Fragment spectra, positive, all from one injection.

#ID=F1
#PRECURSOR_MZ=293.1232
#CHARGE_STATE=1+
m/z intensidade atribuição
131.0704 100 C6H11O3+
85.0291 82 C4H5O2+
113.0601 52 C6H9O2+
95.0497 27 C6H7O+
67.0551 20 C5H7+
127.0393 17 C6H7O3+
97.0290 16 C5H5O2+
145.0496 16 C6H9O4+
219.0293 16
69.0343 15 C4H5O+
57.0708 10 C4H9+
61.0294 9 C2H5O2+
85.0655 9 C5H9O+
191.0346 8 C10H7O4+
-> Likely formula C12H20O8 ([M+H]+, ion C12H21O8+). Estimated probability 0.97. CE 27.5.
Candidates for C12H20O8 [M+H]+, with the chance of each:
- 20% CC1(C)COC(=O)C1OC1OC(CO)C(O)C(O)C1O
- 80% none of these

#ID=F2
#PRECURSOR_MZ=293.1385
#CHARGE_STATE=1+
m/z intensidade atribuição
149.0235 100 C8H5O3+
55.0552 18 C4H7+
73.0656 10 C4H9O+
293.1390 7 precursor
221.0810 7 C12H13O4+ (C4H8O lost)
81.0706 6 C6H9+
121.0288 6 C7H5O2+
93.0705 4
95.0861 3
109.1015 3
67.0551 3
69.0707 3
121.1016 2
131.0494 2
-> Ion formula C16H21O5+; adduct and structure open. Estimated probability 1.00. CE 27.5.

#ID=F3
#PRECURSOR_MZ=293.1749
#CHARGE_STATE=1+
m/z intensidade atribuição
123.0444 100 C7H7O2+
163.0756 62 C10H11O2+
149.0599 47 C9H9O2+
81.0706 31 C6H9+
67.0551 28 C5H7+
275.2009 24
175.0758 20 C11H11O2+
95.0861 20 C7H11+
93.0705 16 C7H9+
79.0550 16 C6H7+
275.1648 15 C17H23O3+ (H2O lost)
109.1015 15 C8H13+
107.0860 15 C8H11+
105.0705 12 C8H9+
-> Ion formula C17H25O4+; adduct and structure open. Estimated probability 0.98. CE 27.5.

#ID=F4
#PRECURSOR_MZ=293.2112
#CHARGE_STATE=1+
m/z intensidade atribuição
123.0443 100 C7H7O2+
293.2117 61 precursor
275.2013 53 C18H27O2+ (H2O lost)
163.0755 50 C10H11O2+
81.0706 49 C6H9+
67.0551 41 C5H7+
149.0599 36 C9H9O2+
109.1016 34 C8H13+
93.0705 31 C7H9+
95.0861 30 C7H11+
79.0549 26 C6H7+
121.1015 25 C9H13+
107.0860 24 C8H11+
119.0859 22 C9H11+
-> Ion formula C18H29O3+; adduct and structure open. Estimated probability 1.00. CE 27.5.

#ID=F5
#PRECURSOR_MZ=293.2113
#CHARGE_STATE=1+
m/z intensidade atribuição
293.2115 100 precursor
275.2010 75 C18H27O2+ (H2O lost)
67.0551 65 C5H7+
81.0706 63 C6H9+
137.0962 60 C9H13O+
79.0550 44 C6H7+
93.0706 41 C7H9+
95.0861 41 C7H11+
91.0549 41 C7H7+
107.0861 39 C8H11+
105.0704 38 C8H9+
55.0552 32 C4H7+
95.0497 31 C6H7O+
133.1015 31 C10H13+
-> Ion formula C18H29O3+; adduct and structure open. Estimated probability 1.00. CE 27.5.

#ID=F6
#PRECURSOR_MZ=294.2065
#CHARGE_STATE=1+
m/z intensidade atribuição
137.0598 100 C8H9O2+
122.0365 7
94.0417 3
81.0705 2
170.1541 2
-> Ion formula C17H28NO3+; adduct and structure open. Estimated probability 1.00. CE 27.5.

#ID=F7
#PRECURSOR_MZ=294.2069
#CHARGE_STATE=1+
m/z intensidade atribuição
137.0599 100 C8H9O2+
122.0366 8
94.0422 3
141.1277 2
-> Ion formula C17H28NO3+; adduct and structure open. Estimated probability 1.00. CE 27.5.

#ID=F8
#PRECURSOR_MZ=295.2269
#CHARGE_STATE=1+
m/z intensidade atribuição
81.0706 100 C6H9+
95.0861 83 C7H11+
67.0551 65 C5H7+
93.0705 60 C7H9+
277.2168 56 C18H29O2+ (H2O lost)
79.0550 55 C6H7+
121.1015 46 C9H13+
107.0860 37 C8H11+
57.0344 36 C3H5O+
109.1016 33 C8H13+
91.0549 32 C7H7+
105.0705 27 C8H9+
135.1174 26 C10H15+
69.0708 25 C5H9+
-> Ion formula C18H31O3+; adduct and structure open. Estimated probability 1.00. CE 27.5.

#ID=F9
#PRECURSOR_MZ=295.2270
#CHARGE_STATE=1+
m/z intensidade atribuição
277.2166 100 C18H29O2+ (H2O lost)
67.0551 90 C5H7+
81.0706 89 C6H9+
295.2277 62 precursor
93.0705 59 C7H9+
55.0552 58 C4H7+
95.0862 53 C7H11+
79.0550 51 C6H7+
111.0809 50 C7H11O+
55.0188 49 C3H3O+
91.0549 46 C7H7+
105.0704 41 C8H9+
69.0707 34 C5H9+
71.0863 33 C5H11+
-> Ion formula C18H31O3+; adduct and structure open. Estimated probability 1.00. CE 27.5.

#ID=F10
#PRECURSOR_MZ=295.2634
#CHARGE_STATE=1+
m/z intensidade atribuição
69.0707 100 C5H9+
111.1173 24 C8H15+
295.2634 21 precursor
139.1119 19 C9H15O+
81.0706 16 C6H9+
55.0551 15 C4H7+
109.1016 15 C8H13+
95.0861 13 C7H11+
67.0551 10 C5H7+
69.0343 8 C4H5O+
83.0862 7 C6H11+
93.0705 7 C7H9+
121.1015 6 C9H13+
123.1171 6 C9H15+
-> Ion formula C19H35O2+; adduct and structure open. Estimated probability 1.00. CE 27.5.

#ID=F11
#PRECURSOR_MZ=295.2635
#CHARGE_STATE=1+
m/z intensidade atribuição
69.0707 100 C5H9+
81.0706 54 C6H9+
109.1016 45 C8H13+
95.0861 40 C7H11+
295.2632 37 precursor
111.1173 29 C8H15+
153.1275 28 C10H17O+
123.1171 24 C9H15+
93.0705 22 C7H9+
107.0859 21 C8H11+
55.0551 20 C4H7+
67.0551 20 C5H7+
135.1169 20 C10H15+
83.0862 19 C6H11+
-> Ion formula C19H35O2+; adduct and structure open. Estimated probability 1.00. CE 27.5.

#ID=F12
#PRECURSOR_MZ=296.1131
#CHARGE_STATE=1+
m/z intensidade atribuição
192.1020 100 C11H14NO2+
146.0965 72 C10H12N+
89.0239 53 C3H5O3+
250.1075 43 C13H16NO4+ (CH2O2 lost)
131.0341 42 C5H7O4+
296.1131 36 precursor
164.1071 35 C10H14NO+
103.0547 19 C8H7+
120.0810 17 C8H10N+
117.0702 16 C9H9+
91.0548 15 C7H7+
105.0703 15 C8H9+
129.0700 14 C10H9+
153.0181 12 C7H5O4+
-> Likely formula C14H17NO6 ([M+H]+, ion C14H18NO6+). Class: Carboxylic acids and derivatives. Estimated probability 1.00. CE 27.5.

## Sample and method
Species named by the depositors: Toxicodendron succedaneum
Acquired on: Q Exactive
Study: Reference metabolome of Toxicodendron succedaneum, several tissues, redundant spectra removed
